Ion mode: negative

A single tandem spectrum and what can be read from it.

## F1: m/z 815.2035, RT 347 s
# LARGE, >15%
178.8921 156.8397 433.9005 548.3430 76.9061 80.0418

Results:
F1 (815.2035): Unknown.
